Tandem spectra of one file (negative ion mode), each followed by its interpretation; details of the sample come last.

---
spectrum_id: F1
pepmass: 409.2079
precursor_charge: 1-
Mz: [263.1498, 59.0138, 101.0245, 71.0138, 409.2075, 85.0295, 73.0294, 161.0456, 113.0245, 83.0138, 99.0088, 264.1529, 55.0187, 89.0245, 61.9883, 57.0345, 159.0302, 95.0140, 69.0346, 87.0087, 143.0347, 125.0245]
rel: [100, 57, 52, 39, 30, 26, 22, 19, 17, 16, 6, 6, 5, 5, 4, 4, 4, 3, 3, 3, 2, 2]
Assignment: The ion is C18H33O10-. Estimated probability 1.00. CE 27.5.
Assigned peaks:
- 55.0187: C3H3O-
- 59.0138: C2H3O2-
- 71.0138: C3H3O2-
- 73.0294: C3H5O2-
- 83.0138: C4H3O2-
- 85.0295: C4H5O2-
- 89.0245: C3H5O3-
- 99.0088: C4H3O3-
- 101.0245: C4H5O3-
- 113.0245: C5H5O3-
- 161.0456: C6H9O5-
- 263.1498: C12H23O6-
- 409.2075: C18H33O10- precursor

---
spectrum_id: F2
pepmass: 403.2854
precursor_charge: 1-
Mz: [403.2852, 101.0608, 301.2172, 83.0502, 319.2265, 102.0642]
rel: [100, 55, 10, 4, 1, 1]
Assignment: Likely formula C25H40O4 ([M-H]-, ion C25H39O4-). Estimated probability 0.99. CE 27.5.
Assigned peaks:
- 83.0502: C5H7O-
- 101.0608: C5H9O2-
- 301.2172: C20H29O2-
- 403.2852: C25H39O4- precursor

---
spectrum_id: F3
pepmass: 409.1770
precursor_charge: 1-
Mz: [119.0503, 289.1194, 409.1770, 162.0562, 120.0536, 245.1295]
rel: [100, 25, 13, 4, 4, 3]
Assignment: Ion formula probably C23H25N2O5-. Estimated probability 0.83. CE 27.5.
Assigned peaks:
- 119.0503: C8H7O-
- 289.1194: C15H17N2O4-
- 409.1770: C23H25N2O5- precursor

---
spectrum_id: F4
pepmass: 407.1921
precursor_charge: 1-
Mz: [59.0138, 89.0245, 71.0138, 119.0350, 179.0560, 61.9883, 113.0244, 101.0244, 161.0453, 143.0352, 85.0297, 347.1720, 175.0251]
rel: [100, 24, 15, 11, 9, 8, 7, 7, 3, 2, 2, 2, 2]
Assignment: The ion is C18H31O10-. Estimated probability 1.00. CE 27.5.
Assigned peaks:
- 59.0138: C2H3O2-
- 71.0138: C3H3O2-
- 89.0245: C3H5O3-
- 101.0244: C4H5O3-
- 113.0244: C5H5O3-
- 119.0350: C4H7O4-
- 179.0560: C6H11O6-

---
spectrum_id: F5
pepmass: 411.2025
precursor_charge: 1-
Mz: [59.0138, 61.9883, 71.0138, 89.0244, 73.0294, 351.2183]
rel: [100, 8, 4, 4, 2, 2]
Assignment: Likely formula C21H32O8 ([M-H]-, ion C21H31O8-). Estimated probability 0.94. CE 27.5.
Assigned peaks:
- 59.0138: C2H3O2-
Chance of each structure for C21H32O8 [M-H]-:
- CC(=O)OCC1OC(OC(C)C=CC2C(C)=CC(=O)CC2(C)C)C(O)C(O)C1O (0.29)
- CC(=O)OC1C(OC(C)C=CC2C(C)=CC(=O)CC2(C)C)OC(CO)C(O)C1O (in silico) (0.03)
- other (0.68)

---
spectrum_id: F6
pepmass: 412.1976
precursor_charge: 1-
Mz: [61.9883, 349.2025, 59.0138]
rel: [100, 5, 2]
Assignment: The ion is C20H30NO8-. Estimated probability 0.93. CE 27.5.

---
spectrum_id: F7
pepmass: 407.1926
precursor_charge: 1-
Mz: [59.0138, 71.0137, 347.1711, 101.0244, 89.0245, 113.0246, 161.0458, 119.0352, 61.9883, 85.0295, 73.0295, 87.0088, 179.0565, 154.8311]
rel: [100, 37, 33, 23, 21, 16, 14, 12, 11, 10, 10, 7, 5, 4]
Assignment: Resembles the [M+CH3COO]- spectrum of 2-(hydroxymethyl)-6-[[(1R,4S)-2,2,4-trimethyl-3-oxabicyclo[2.2.2]octan-5-yl]oxy]oxane-3,4,5-triol (CC1(C)OC2(C)CCC1CC2OC1OC(CO)C(O)C(O)C1O, m/z 391.1974); the precursor differs by +O. So [M+CH3COO]- of C16H28O8. Most simply an extra oxygen (hydroxylated or oxidized form), position undetermined. The scaffold is a hypothesis. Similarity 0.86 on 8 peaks. CE 27.5.
Assigned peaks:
- 59.0138: C2H3O2-
- 71.0137: C3H3O2-
- 73.0295: C3H5O2-
- 85.0295: C4H5O2-
- 87.0088: C3H3O3-
- 89.0245: C3H5O3-
- 101.0244: C4H5O3-
- 113.0246: C5H5O3-
- 161.0458: C6H9O5-
- 347.1711: C16H27O8- (loss of C2H4O2)

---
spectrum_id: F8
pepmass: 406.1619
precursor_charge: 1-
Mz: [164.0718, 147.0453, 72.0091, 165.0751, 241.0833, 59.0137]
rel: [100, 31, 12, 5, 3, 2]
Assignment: Formula only (level 4): C19H25N3O7, [M-H]-. CE 27.5.
Assigned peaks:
- 72.0091: C2H2NO2-
- 147.0453: C9H7O2-
- 164.0718: C9H10NO2-

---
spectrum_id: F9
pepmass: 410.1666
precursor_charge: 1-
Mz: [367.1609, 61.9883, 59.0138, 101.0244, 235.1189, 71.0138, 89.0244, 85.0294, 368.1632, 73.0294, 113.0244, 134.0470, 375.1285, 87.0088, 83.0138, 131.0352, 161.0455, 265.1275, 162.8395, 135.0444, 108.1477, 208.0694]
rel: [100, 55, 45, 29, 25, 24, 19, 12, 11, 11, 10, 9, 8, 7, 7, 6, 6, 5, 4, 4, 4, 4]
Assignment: Ion formula probably C16H28NO11-. Estimated probability 0.81. CE 27.5.
Assigned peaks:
- 59.0138: C2H3O2-
- 71.0138: C3H3O2-
- 73.0294: C3H5O2-
- 83.0138: C4H3O2-
- 85.0294: C4H5O2-
- 87.0088: C3H3O3-
- 89.0244: C3H5O3-
- 101.0244: C4H5O3-
- 113.0244: C5H5O3-
- 131.0352: C5H7O4-
- 134.0470: C4H8NO4-
- 135.0444: C8H7O2-
- 161.0455: C6H9O5-
- 235.1189: C10H19O6-
- 367.1609: C15H27O10- (loss of HNCO)

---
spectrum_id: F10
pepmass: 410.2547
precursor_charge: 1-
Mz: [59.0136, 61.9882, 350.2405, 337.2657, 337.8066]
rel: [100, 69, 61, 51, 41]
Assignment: The ion is C22H36NO6-. Estimated probability 0.96. CE 27.5.
Assigned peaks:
- 59.0136: C2H3O2-

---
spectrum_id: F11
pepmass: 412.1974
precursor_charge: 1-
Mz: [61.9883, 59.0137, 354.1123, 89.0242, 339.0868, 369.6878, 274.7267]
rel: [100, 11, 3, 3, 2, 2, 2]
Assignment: The ion is C20H30NO8-. Estimated probability 0.94. CE 27.5.
Assigned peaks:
- 59.0137: C2H3O2-

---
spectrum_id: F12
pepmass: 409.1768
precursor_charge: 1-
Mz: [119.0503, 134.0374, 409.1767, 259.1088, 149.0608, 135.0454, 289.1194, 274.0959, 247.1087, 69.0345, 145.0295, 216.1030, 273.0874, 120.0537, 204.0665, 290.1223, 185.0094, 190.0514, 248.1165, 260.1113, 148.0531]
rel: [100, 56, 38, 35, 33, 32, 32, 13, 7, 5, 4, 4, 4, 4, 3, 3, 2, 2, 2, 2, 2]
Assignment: The ion is C23H25N2O5-. Estimated probability 1.00. CE 27.5.
Assigned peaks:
- 69.0345: C4H5O-
- 119.0503: C8H7O-
- 134.0374: C8H6O2-•
- 135.0454: C8H7O2-
- 145.0295: C9H5O2-
- 149.0608: C9H9O2-
- 216.1030: C13H14NO2-
- 247.1087: C13H15N2O3-
- 259.1088: C14H15N2O3-
- 274.0959: C14H14N2O4-•
- 289.1194: C15H17N2O4-
- 409.1767: C23H25N2O5- precursor

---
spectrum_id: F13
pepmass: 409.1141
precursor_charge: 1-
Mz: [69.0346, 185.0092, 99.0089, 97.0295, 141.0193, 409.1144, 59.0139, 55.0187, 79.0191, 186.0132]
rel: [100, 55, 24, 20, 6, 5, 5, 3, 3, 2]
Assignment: Ion formula probably C19H21O10-. Estimated probability 0.58. CE 27.5.
Assigned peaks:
- 59.0139: C2H3O2-
- 69.0346: C4H5O-
- 97.0295: C5H5O2-
- 99.0089: C4H3O3-
- 141.0193: C6H5O4-
- 185.0092: C7H5O6-
- 409.1144: C19H21O10- precursor

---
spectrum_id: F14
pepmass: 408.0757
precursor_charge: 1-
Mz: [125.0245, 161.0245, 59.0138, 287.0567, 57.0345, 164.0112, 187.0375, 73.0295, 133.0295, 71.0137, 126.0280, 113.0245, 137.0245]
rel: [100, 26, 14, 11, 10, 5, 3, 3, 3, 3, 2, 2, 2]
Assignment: Likely formula C18H19NO8S ([M-H]-, ion C18H18NO8S-). Estimated probability 0.95. CE 27.5.
Assigned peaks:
- 57.0345: C3H5O-
- 59.0138: C2H3O2-
- 125.0245: C6H5O3-
- 161.0245: C9H5O3-
- 287.0567: C15H11O6-

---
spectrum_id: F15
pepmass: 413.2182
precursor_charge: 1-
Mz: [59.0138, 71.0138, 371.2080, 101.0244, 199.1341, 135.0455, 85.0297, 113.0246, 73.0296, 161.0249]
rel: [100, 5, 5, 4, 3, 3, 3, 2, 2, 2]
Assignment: The ion is C21H33O8-. Estimated probability 1.00. CE 27.5.
Assigned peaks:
- 59.0138: C2H3O2-
- 71.0138: C3H3O2-
- 371.2080: C19H31O7- (loss of C2H2O)

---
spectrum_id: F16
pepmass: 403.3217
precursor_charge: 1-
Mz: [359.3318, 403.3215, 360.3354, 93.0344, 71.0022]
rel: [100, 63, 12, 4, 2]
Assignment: Likely formula C26H44O3 ([M-H]-, ion C26H43O3-). Estimated probability 1.00. CE 27.5.
Assigned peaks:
- 359.3318: C25H43O- (loss of CO2)
- 403.3215: C26H43O3- precursor
Chance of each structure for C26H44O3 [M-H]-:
- 6-Nonadecylsalcylic acid, CCCCCCCCCCCCCCCCCCCc1cccc(O)c1C(=O)O (0.13)
- other (0.87)

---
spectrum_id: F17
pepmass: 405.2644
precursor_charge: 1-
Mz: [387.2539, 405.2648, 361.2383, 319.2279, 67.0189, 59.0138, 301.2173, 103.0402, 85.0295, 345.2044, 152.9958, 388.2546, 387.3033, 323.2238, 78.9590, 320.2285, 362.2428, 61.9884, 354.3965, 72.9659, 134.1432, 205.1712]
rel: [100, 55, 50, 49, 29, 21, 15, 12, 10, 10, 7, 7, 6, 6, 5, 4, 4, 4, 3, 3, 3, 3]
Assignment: The ion is C24H37O5-. Estimated probability 0.99. CE 27.5.
Assigned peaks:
- 59.0138: C2H3O2-
- 67.0189: C4H3O-
- 85.0295: C4H5O2-
- 103.0402: C4H7O3-
- 301.2173: C20H29O2-
- 319.2279: C20H31O3- (loss of C4H6O2)
- 323.2238: C19H31O4- (loss of C5H6O)
- 361.2383: C22H33O4- (loss of C2H4O)
- 387.2539: C24H35O4- (loss of H2O)
- 405.2648: C24H37O5- precursor

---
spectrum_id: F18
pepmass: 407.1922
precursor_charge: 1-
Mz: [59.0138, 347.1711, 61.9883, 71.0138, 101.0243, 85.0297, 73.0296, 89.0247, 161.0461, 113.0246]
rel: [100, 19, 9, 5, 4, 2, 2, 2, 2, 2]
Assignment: The ion is C18H31O10-. Estimated probability 1.00. CE 27.5.
Assigned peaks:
- 59.0138: C2H3O2-
- 71.0138: C3H3O2-
- 347.1711: C16H27O8- (loss of C2H4O2)

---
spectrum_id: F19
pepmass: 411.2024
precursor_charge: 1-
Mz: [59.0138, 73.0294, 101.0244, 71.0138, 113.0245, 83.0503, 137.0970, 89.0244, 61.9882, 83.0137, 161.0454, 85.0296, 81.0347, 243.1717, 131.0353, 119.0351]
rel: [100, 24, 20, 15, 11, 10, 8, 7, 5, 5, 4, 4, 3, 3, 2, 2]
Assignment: Likely formula C21H32O8 ([M-H]-, ion C21H31O8-). Estimated probability 0.97. CE 27.5.
Assigned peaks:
- 59.0138: C2H3O2-
- 71.0138: C3H3O2-
- 73.0294: C3H5O2-
- 83.0137: C4H3O2-
- 83.0503: C5H7O-
- 89.0244: C3H5O3-
- 101.0244: C4H5O3-
- 113.0245: C5H5O3-
- 137.0970: C9H13O-
- 161.0454: C6H9O5-
Chance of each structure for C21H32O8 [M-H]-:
- CC(=O)OCC1OC(OC(C)C=CC2C(C)=CC(=O)CC2(C)C)C(O)C(O)C1O (0.29)
- CC(=O)OC1C(OC(C)C=CC2C(C)=CC(=O)CC2(C)C)OC(CO)C(O)C1O (in silico) (0.03)
- other (0.68)

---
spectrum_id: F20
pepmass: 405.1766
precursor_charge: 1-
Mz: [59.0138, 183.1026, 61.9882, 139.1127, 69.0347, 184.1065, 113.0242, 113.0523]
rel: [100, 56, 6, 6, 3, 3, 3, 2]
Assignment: The ion is C18H29O10-. Estimated probability 0.99. CE 27.5.
Assigned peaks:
- 59.0138: C2H3O2-
- 139.1127: C9H15O-
- 183.1026: C10H15O3-

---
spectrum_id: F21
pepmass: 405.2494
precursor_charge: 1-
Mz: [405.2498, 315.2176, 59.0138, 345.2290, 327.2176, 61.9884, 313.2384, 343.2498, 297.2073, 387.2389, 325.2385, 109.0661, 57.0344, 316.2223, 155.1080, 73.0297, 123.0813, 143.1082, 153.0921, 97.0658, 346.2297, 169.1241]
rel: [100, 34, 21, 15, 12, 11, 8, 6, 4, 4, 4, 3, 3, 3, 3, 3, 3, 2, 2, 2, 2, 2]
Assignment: The ion is C20H37O8-. Estimated probability 0.98. CE 27.5.
Assigned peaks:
- 57.0344: C3H5O-
- 59.0138: C2H3O2-
- 73.0297: C3H5O2-
- 97.0658: C6H9O-
- 109.0661: C7H9O-
- 123.0813: C8H11O-
- 143.1082: C8H15O2-
- 153.0921: C9H13O2-
- 155.1080: C9H15O2-
- 169.1241: C10H17O2-
- 297.2073: C17H29O4-
- 313.2384: C18H33O4- (loss of C2H4O4)
- 315.2176: C17H31O5- (loss of C3H6O3)
- 325.2385: C19H33O4- (loss of CH4O4)
- 327.2176: C18H31O5- (loss of C2H6O3)
- 343.2498: C19H35O5- (loss of CH2O3)
- 345.2290: C18H33O6- (loss of C2H4O2)
- 387.2389: C20H35O7- (loss of H2O)
- 405.2498: C20H37O8- precursor

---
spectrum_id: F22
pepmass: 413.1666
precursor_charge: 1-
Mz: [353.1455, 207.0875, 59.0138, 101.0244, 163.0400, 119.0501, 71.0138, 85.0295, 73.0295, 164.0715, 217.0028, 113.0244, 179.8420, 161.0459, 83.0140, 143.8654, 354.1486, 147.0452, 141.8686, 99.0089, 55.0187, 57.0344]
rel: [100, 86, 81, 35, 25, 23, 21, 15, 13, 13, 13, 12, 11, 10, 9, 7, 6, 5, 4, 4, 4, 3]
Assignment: The ion is C16H29O12-. Estimated probability 0.97. CE 27.5.
Assigned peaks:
- 59.0138: C2H3O2-
- 71.0138: C3H3O2-
- 73.0295: C3H5O2-
- 83.0140: C4H3O2-
- 85.0295: C4H5O2-
- 101.0244: C4H5O3-
- 113.0244: C5H5O3-
- 119.0501: C8H7O-
- 147.0452: C9H7O2-
- 161.0459: C6H9O5-
- 163.0400: C9H7O3-
- 207.0875: C8H15O6-
- 353.1455: C14H25O10- (loss of C2H4O2)

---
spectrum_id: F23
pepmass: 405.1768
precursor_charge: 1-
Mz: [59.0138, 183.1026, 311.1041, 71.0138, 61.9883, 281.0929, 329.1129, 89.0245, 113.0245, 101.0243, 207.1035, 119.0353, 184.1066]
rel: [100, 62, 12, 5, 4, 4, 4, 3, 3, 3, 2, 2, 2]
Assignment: The ion is C18H29O10-. Estimated probability 0.99. CE 27.5.
Assigned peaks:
- 59.0138: C2H3O2-
- 71.0138: C3H3O2-
- 183.1026: C10H15O3-

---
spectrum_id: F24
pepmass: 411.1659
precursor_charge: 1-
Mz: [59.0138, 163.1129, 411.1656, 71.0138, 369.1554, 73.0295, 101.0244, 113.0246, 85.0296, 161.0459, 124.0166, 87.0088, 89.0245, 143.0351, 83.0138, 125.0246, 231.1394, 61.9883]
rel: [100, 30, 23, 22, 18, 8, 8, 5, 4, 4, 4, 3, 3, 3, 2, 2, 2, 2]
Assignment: Likely formula C20H28O9 ([M-H]-, ion C20H27O9-). Estimated probability 0.89. CE 27.5.
Assigned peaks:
- 59.0138: C2H3O2-
- 71.0138: C3H3O2-
- 73.0295: C3H5O2-
- 85.0296: C4H5O2-
- 101.0244: C4H5O3-
- 113.0246: C5H5O3-
- 163.1129: C11H15O-
- 369.1554: C18H25O8- (loss of C2H2O)
- 411.1656: C20H27O9- precursor

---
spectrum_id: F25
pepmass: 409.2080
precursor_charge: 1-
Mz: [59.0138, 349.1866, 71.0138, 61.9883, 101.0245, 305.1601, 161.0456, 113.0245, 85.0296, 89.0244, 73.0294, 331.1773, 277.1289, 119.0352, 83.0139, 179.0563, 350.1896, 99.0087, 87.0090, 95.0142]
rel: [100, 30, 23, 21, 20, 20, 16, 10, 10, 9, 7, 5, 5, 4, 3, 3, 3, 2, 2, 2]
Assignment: The ion is C18H33O10-. Estimated probability 0.99. CE 27.5.
Assigned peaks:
- 59.0138: C2H3O2-
- 71.0138: C3H3O2-
- 73.0294: C3H5O2-
- 85.0296: C4H5O2-
- 89.0244: C3H5O3-
- 101.0245: C4H5O3-
- 113.0245: C5H5O3-
- 161.0456: C6H9O5-
- 277.1289: C12H21O7-
- 305.1601: C14H25O7-
- 331.1773: C16H27O7- (loss of C2H6O3)
- 349.1866: C16H29O8- (loss of C2H4O2)

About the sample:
Species named by the depositors: Sagittaria trifolia
MS platform: Q Exactive
Project: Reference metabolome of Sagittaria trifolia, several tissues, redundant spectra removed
